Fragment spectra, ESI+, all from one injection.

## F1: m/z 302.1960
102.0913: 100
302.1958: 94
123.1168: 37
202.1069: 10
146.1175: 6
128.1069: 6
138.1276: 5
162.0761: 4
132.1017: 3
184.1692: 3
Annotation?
Ion C15H28NO5+, likely [M+H]+ of C15H27NO5; structure open. Retention 2.8 min.
Peak formulas, by exact mass: 302.1958 C15H28NO5+ precursor; 202.1069 C9H16NO4+; 146.1175 C7H16NO2+; 138.1276 C9H16N+; 128.1069 C7H14NO+; 123.1168 C9H15+; 102.0913 C5H12NO+
Possible structures for C15H27NO5 [M+H]+ (probability): CC1(C)CC(OC(=O)CCC(=O)O)CC(C)(C)N1CCO (0.58); CC1(C)CC(O)CC(C)(C)N1CCOC(=O)CCC(=O)O (0.05); CCON1C(C)(C)CC(OC(=O)CCC(=O)O)CC1(C)C (0.04); CC(O)N1C(C)(C)CC(OC(=O)CCC(=O)O)CC1(C)C (0.03); not listed (0.30)

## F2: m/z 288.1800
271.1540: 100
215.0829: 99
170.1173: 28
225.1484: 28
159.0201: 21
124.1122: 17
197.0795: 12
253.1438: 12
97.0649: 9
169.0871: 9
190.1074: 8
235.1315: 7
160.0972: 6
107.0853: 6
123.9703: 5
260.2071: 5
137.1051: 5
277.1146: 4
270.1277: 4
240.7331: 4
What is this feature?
Ion formula C14H26NO5+; adduct and structure open. Retention 2.9 min.
Peak formulas, by exact mass: 271.1540 C14H23O5+ (loss of NH3); 253.1438 C14H21O4+ (loss of H2O + NH3); 235.1315 C14H19O3+ (loss of 2 H2O + NH3); 225.1484 C13H21O3+ (loss of CH5NO2); 190.1074 C8H16NO4+ (loss of C6H10O); 170.1173 C9H16NO2+; 160.0972 C7H14NO3+; 124.1122 C8H14N+; 107.0853 C8H11+; 97.0649 C6H9O+

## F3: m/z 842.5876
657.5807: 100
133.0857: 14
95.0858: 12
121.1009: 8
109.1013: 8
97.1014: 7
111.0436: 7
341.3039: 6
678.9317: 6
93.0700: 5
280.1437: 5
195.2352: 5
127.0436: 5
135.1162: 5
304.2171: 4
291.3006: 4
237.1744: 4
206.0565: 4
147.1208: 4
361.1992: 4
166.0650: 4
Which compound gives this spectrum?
Lipid: PS 40:3 (C46H84NO10P, [M+H]+). Retention 3.1 min.
Peak formulas, by exact mass: 657.5807 C43H77O4+; 341.3039 C21H41O3+; 206.0565 C7H13NO4P+; 135.1162 C10H15+; 121.1009 C9H13+; 111.0436 C6H7O2+; 109.1013 C8H13+; 97.1014 C7H13+; 95.0858 C7H11+; 93.0700 C7H9+

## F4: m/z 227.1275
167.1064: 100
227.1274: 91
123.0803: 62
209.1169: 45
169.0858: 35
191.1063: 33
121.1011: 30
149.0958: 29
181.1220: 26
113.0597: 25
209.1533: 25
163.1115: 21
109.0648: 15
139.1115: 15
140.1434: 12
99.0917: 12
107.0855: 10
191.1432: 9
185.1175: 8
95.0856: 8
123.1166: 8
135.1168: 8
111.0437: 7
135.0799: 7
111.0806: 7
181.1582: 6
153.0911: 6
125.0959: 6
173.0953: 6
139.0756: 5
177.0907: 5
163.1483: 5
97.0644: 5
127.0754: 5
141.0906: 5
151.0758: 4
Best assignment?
Ion C12H19O4+, likely [M+H]+ of C12H18O4; structure open. Retention 4.9 min.
Peak formulas, by exact mass: 227.1274 C12H19O4+ precursor; 209.1169 C12H17O3+ (loss of H2O); 191.1063 C12H15O2+ (loss of 2 H2O); 185.1175 C10H17O3+ (loss of C2H2O); 181.1220 C11H17O2+ (loss of CH2O2); 177.0907 C11H13O2+ (loss of CH6O2); 173.0953 C12H13O+ (loss of 3 H2O); 169.0858 C9H13O3+ (loss of C3H6O); 167.1064 C10H15O2+ (loss of C2H4O2); 163.1115 C11H15O+ (loss of CH2O2 + H2O); 153.0911 C9H13O2+ (loss of C3H6O2); 151.0758 C9H11O2+ (loss of C3H8O2); 149.0958 C10H13O+ (loss of C2H6O3); 141.0906 C8H13O2+ (loss of C4H6O2); 139.1115 C9H15O+ (loss of C3H4O3); 139.0756 C8H11O2+ (loss of C4H8O2); 135.1168 C10H15+ (loss of C2H4O4); 135.0799 C9H11O+ (loss of C3H8O3); 127.0754 C7H11O2+; 125.0959 C8H13O+; 123.1166 C9H15+; 123.0803 C8H11O+; 121.1011 C9H13+; 113.0597 C6H9O2+; 111.0806 C7H11O+; 111.0437 C6H7O2+; 109.0648 C7H9O+; 107.0855 C8H11+; 97.0644 C6H9O+; 95.0856 C7H11+

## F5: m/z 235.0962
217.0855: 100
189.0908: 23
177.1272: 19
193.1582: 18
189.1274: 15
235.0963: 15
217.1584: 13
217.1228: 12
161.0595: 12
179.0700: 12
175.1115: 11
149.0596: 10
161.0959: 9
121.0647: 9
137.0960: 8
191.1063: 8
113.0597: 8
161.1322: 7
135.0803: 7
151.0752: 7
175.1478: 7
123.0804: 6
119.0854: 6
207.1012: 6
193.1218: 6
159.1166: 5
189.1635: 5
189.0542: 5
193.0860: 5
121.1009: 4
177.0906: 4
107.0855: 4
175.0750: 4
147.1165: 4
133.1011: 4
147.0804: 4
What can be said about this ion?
Ion C13H15O4+, likely [M+H]+ of C13H14O4; structure open. Retention 5.8 min.
Peak formulas, by exact mass: 235.0963 C13H15O4+ precursor; 217.0855 C13H13O3+ (loss of H2O); 207.1012 C12H15O3+ (loss of CO); 193.0860 C11H13O3+ (loss of C2H2O); 191.1063 C12H15O2+ (loss of CO2); 189.0908 C12H13O2+ (loss of CH2O2); 189.0542 C11H9O3+ (loss of C2H6O); 179.0700 C10H11O3+ (loss of C3H4O); 177.0906 C11H13O2+ (loss of C2H2O2); 161.0959 C11H13O+ (loss of C2H2O3); 161.0595 C10H9O2+ (loss of C3H6O2); 151.0752 C9H11O2+ (loss of C4H4O2); 149.0596 C9H9O2+ (loss of C4H6O2); 137.0960 C9H13O+ (loss of C4H2O3); 135.0803 C9H11O+; 123.0804 C8H11O+; 121.1009 C9H13+; 121.0647 C8H9O+; 119.0854 C9H11+; 113.0597 C6H9O2+; 107.0855 C8H11+

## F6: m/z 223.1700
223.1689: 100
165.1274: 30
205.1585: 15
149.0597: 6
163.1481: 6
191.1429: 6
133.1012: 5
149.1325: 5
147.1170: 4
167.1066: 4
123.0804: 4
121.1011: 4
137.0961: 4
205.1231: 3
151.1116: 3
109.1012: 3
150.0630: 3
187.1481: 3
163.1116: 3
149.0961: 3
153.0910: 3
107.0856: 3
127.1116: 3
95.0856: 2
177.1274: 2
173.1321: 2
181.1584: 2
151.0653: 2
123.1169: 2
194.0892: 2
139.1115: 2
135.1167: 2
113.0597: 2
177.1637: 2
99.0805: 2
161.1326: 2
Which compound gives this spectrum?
Ion C14H23O2+, likely [M+H]+ of C14H22O2; structure open. Retention 7.1 min.
Peak formulas, by exact mass: 223.1689 C14H23O2+ precursor; 205.1585 C14H21O+ (loss of H2O); 191.1429 C13H19O+ (loss of CH4O); 187.1481 C14H19+ (loss of 2 H2O); 181.1584 C12H21O+ (loss of C2H2O); 177.1637 C13H21+ (loss of CH2O2); 177.1274 C12H17O+ (loss of C2H6O); 173.1321 C13H17+ (loss of CH6O2); 167.1066 C10H15O2+ (loss of C4H8); 165.1274 C11H17O+ (loss of C3H6O); 163.1481 C12H19+ (loss of C2H4O2); 163.1116 C11H15O+ (loss of C3H8O); 161.1326 C12H17+ (loss of C2H6O2); 153.0910 C9H13O2+ (loss of C5H10); 151.1116 C10H15O+ (loss of C4H8O); 149.1325 C11H17+ (loss of C3H6O2); 149.0961 C10H13O+ (loss of C4H10O); 147.1170 C11H15+ (loss of C3H8O2); 139.1115 C9H15O+ (loss of C5H8O); 137.0961 C9H13O+ (loss of C5H10O); 135.1167 C10H15+ (loss of C4H8O2); 133.1012 C10H13+ (loss of C4H10O2); 127.1116 C8H15O+ (loss of C6H8O); 123.1169 C9H15+; 123.0804 C8H11O+; 121.1011 C9H13+; 113.0597 C6H9O2+; 109.1012 C8H13+; 107.0856 C8H11+; 99.0805 C6H11O+; 95.0856 C7H11+

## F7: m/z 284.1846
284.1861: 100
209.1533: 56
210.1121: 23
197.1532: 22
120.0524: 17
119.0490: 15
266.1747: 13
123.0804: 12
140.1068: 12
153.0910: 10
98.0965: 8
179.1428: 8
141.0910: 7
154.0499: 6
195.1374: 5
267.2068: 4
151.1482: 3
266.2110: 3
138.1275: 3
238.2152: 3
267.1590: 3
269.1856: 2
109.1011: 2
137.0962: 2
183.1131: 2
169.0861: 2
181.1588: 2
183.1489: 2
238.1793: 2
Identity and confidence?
Ion formula C15H26NO4+; adduct and structure open. Retention 7.4 min.
Peak formulas, by exact mass: 284.1861 C15H26NO4+ precursor; 267.1590 C15H23O4+ (loss of NH3); 266.1747 C15H24NO3+ (loss of H2O); 210.1121 C11H16NO3+ (loss of C4H10O); 209.1533 C13H21O2+ (loss of C2H5NO2); 197.1532 C12H21O2+ (loss of C3H5NO2); 195.1374 C12H19O2+ (loss of C3H7NO2); 179.1428 C12H19O+; 154.0499 C7H8NO3+; 153.0910 C9H13O2+; 151.1482 C11H19+; 141.0910 C8H13O2+; 140.1068 C8H14NO+; 138.1275 C9H16N+; 123.0804 C8H11O+; 119.0490 C8H7O+; 98.0965 C6H12N+

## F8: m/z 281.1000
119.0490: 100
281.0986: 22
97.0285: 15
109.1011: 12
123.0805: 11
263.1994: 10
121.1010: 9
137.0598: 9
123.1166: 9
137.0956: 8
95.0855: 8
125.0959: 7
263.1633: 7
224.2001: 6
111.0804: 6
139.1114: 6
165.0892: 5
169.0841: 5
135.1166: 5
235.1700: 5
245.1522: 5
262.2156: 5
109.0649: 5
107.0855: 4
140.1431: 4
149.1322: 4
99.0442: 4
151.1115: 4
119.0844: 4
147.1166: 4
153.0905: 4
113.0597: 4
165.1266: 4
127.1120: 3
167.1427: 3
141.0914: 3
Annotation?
Ion formula C14H17O6+; adduct and structure open. Retention 7.4 min.
Peak formulas, by exact mass: 281.0986 C14H17O6+ precursor; 151.1115 C10H15O+; 149.1322 C11H17+; 137.0956 C9H13O+; 137.0598 C8H9O2+; 135.1166 C10H15+; 125.0959 C8H13O+; 123.0805 C8H11O+; 121.1010 C9H13+; 119.0490 C8H7O+; 111.0804 C7H11O+; 109.1011 C8H13+; 109.0649 C7H9O+; 107.0855 C8H11+; 99.0442 C5H7O2+; 97.0285 C5H5O2+; 95.0855 C7H11+

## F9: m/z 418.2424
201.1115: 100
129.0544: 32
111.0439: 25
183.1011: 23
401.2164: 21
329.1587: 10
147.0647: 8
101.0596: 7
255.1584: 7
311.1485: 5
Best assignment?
Ion formula C20H36NO8+; adduct and structure open. Retention 7.5 min.
Peak formulas, by exact mass: 401.2164 C20H33O8+ (loss of NH3); 329.1587 C16H25O7+ (loss of C4H11NO); 255.1584 C14H23O4+; 201.1115 C10H17O4+; 183.1011 C10H15O3+; 147.0647 C6H11O4+; 129.0544 C6H9O3+; 111.0439 C6H7O2+; 101.0596 C5H9O2+

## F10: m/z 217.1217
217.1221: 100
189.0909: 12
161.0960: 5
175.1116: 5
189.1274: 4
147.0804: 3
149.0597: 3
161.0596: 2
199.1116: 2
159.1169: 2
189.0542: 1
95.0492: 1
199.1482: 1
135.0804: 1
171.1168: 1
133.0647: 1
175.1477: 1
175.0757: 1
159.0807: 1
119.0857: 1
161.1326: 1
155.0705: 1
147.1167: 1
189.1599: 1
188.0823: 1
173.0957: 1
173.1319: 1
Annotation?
Ion formula C14H17O2+; adduct and structure open. Retention 7.5 min.
Peak formulas, by exact mass: 217.1221 C14H17O2+ precursor; 199.1116 C14H15O+ (loss of H2O); 189.1274 C13H17O+ (loss of CO); 189.0909 C12H13O2+ (loss of C2H4); 175.1116 C12H15O+ (loss of C2H2O); 175.0757 C11H11O2+ (loss of C3H6); 173.1319 C13H17+ (loss of CO2); 173.0957 C12H13O+ (loss of C2H4O); 171.1168 C13H15+ (loss of CH2O2); 161.1326 C12H17+ (loss of C2O2); 161.0960 C11H13O+ (loss of C3H4O); 161.0596 C10H9O2+ (loss of C4H8); 159.1169 C12H15+ (loss of C2H2O2); 159.0807 C11H11O+ (loss of C3H6O); 149.0597 C9H9O2+ (loss of C5H8); 147.1167 C11H15+ (loss of C3H2O2); 147.0804 C10H11O+ (loss of C4H6O); 135.0804 C9H11O+ (loss of C5H6O); 133.0647 C9H9O+ (loss of C5H8O); 119.0857 C9H11+ (loss of C5H6O2); 95.0492 C6H7O+

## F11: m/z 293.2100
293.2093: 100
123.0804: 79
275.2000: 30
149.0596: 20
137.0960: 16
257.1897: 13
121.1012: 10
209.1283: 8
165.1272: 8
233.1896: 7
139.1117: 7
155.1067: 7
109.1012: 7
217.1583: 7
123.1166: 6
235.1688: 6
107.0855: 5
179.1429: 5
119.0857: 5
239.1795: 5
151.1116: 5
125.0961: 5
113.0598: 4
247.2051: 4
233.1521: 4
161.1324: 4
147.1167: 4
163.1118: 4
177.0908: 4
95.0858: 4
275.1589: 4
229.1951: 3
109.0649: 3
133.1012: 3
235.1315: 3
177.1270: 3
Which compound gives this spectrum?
Ion formula C18H29O3+; adduct and structure open. Retention 7.6 min.
Peak formulas, by exact mass: 293.2093 C18H29O3+ precursor; 275.2000 C18H27O2+ (loss of H2O); 257.1897 C18H25O+ (loss of 2 H2O); 247.2051 C17H27O+ (loss of CH2O2); 239.1795 C18H23+ (loss of 3 H2O); 235.1688 C15H23O2+ (loss of C3H6O); 235.1315 C14H19O3+ (loss of C4H10); 233.1896 C16H25O+ (loss of C2H4O2); 233.1521 C15H21O2+ (loss of C3H8O); 229.1951 C17H25+ (loss of CH2O2 + H2O); 217.1583 C15H21O+ (loss of C3H8O2); 179.1429 C12H19O+; 177.1270 C12H17O+; 177.0908 C11H13O2+; 165.1272 C11H17O+; 163.1118 C11H15O+; 161.1324 C12H17+; 155.1067 C9H15O2+; 151.1116 C10H15O+; 149.0596 C9H9O2+; 147.1167 C11H15+; 139.1117 C9H15O+; 137.0960 C9H13O+; 133.1012 C10H13+; 125.0961 C8H13O+; 123.1166 C9H15+; 123.0804 C8H11O+; 121.1012 C9H13+; 119.0857 C9H11+; 113.0598 C6H9O2+; 109.1012 C8H13+; 109.0649 C7H9O+; 107.0855 C8H11+; 95.0858 C7H11+

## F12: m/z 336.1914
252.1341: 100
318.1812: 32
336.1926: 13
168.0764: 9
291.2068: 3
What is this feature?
Ion C17H26N3O4+; neutral C17H25N3O4, RDBE 7; structure open. Retention 7.8 min.
Peak formulas, by exact mass: 336.1926 C17H26N3O4+ precursor; 318.1812 C17H24N3O3+ (loss of H2O); 252.1341 C12H18N3O3+ (loss of C5H8O); 168.0764 C7H10N3O2+

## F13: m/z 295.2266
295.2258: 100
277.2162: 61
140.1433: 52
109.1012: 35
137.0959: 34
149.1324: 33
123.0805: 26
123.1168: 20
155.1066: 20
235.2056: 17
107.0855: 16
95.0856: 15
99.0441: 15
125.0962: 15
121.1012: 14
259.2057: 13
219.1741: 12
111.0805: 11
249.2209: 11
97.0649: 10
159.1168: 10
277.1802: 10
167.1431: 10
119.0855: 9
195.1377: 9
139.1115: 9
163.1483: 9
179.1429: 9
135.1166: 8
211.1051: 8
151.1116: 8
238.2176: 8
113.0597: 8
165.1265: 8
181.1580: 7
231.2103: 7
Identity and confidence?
Ion formula C18H31O3+; adduct and structure open. Retention 7.8 min.
Peak formulas, by exact mass: 295.2258 C18H31O3+ precursor; 277.2162 C18H29O2+ (loss of H2O); 259.2057 C18H27O+ (loss of 2 H2O); 249.2209 C17H29O+ (loss of CH2O2); 235.2056 C16H27O+ (loss of C2H4O2); 231.2103 C17H27+ (loss of CH2O2 + H2O); 219.1741 C15H23O+ (loss of C3H8O2); 195.1377 C12H19O2+; 181.1580 C12H21O+; 179.1429 C12H19O+; 167.1431 C11H19O+; 165.1265 C11H17O+; 163.1483 C12H19+; 159.1168 C12H15+; 155.1066 C9H15O2+; 151.1116 C10H15O+; 149.1324 C11H17+; 139.1115 C9H15O+; 137.0959 C9H13O+; 135.1166 C10H15+; 125.0962 C8H13O+; 123.1168 C9H15+; 123.0805 C8H11O+; 121.1012 C9H13+; 119.0855 C9H11+; 113.0597 C6H9O2+; 111.0805 C7H11O+; 109.1012 C8H13+; 107.0855 C8H11+; 99.0441 C5H7O2+; 97.0649 C6H9O+; 95.0856 C7H11+

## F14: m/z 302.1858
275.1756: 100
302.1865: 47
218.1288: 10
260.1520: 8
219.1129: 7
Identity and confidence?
Ion C17H24N3O2+, likely [M+H]+ of C17H23N3O2; structure open. Retention 8.0 min.
Peak formulas, by exact mass: 302.1865 C17H24N3O2+ precursor; 275.1756 C16H23N2O2+ (loss of HCN); 219.1129 C12H15N2O2+ (loss of C5H9N); 218.1288 C12H16N3O+ (loss of C5H8O)

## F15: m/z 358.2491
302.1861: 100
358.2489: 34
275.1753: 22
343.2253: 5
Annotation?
Ion C21H32N3O2+, likely [M+H]+ of C21H31N3O2; structure open. Retention 8.0 min.
Peak formulas, by exact mass: 358.2489 C21H32N3O2+ precursor; 302.1861 C17H24N3O2+ (loss of C4H8); 275.1753 C16H23N2O2+ (loss of C5H9N)

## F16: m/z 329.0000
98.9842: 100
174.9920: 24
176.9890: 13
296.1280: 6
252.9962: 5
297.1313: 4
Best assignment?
Ion C10H14KN2O4S2+, likely [M+K]+ of C10H14N2O4S2; structure open. Class: Benzene and substituted derivatives. Retention 8.4 min.
Peak formulas, by exact mass: 176.9890 C6H6KN2S+; 98.9842 C2H4KO2+

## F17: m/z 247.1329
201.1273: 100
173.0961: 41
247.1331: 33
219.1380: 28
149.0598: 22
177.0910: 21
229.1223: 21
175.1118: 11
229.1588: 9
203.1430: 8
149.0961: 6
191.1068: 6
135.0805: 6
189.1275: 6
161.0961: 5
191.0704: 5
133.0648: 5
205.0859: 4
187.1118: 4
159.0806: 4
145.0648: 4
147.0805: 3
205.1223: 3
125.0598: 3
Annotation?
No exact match. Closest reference: parthenolide, C=C1C(=O)OC2C1CCC(C)=CCCC1(C)OC21 ([M+H-H2O]+ 231.1380), shifted by +15.9949 (+O). (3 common, 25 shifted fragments) Ion formula C15H19O3+. The scaffold is a hypothesis. Retention 8.9 min.
Peak formulas, by exact mass: 247.1331 C15H19O3+ precursor; 229.1223 C15H17O2+ (loss of H2O); 219.1380 C14H19O2+ (loss of CO); 205.1223 C13H17O2+ (loss of C2H2O); 205.0859 C12H13O3+ (loss of C3H6); 203.1430 C14H19O+ (loss of CO2); 201.1273 C14H17O+ (loss of CH2O2); 191.1068 C12H15O2+ (loss of C3H4O); 191.0704 C11H11O3+ (loss of C4H8); 189.1275 C13H17O+ (loss of C2H2O2); 187.1118 C13H15O+ (loss of C2H4O2); 177.0910 C11H13O2+ (loss of C4H6O); 175.1118 C12H15O+ (loss of C3H4O2); 173.0961 C12H13O+ (loss of C3H6O2); 161.0961 C11H13O+ (loss of C4H6O2); 159.0806 C11H11O+ (loss of C4H8O2); 149.0961 C10H13O+ (loss of C5H6O2); 149.0598 C9H9O2+ (loss of C6H10O); 147.0805 C10H11O+; 145.0648 C10H9O+; 135.0805 C9H11O+; 133.0648 C9H9O+

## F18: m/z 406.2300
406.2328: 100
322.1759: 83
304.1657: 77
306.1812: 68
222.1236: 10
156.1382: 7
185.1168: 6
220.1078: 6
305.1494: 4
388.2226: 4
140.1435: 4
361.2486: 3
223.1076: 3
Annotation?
Ion C21H32N3O5+, likely [M+H]+ of C21H31N3O5; structure open. Retention 10.0 min.
Peak formulas, by exact mass: 406.2328 C21H32N3O5+ precursor; 388.2226 C21H30N3O4+ (loss of H2O); 322.1759 C16H24N3O4+ (loss of C5H8O); 306.1812 C16H24N3O3+; 305.1494 C16H21N2O4+; 304.1657 C16H22N3O3+; 222.1236 C11H16N3O2+; 220.1078 C11H14N3O2+; 185.1168 C10H17O3+; 156.1382 C9H18NO+; 140.1435 C9H18N+

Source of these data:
Sample origin: Homo sapiens
Mass spectrometer: LTQ Orbitrap Velos
Time: 24 h
Treatment: icMERS-CoV infection
Method: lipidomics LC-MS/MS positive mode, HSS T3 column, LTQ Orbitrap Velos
Material: primary human airway epithelial cells
Title: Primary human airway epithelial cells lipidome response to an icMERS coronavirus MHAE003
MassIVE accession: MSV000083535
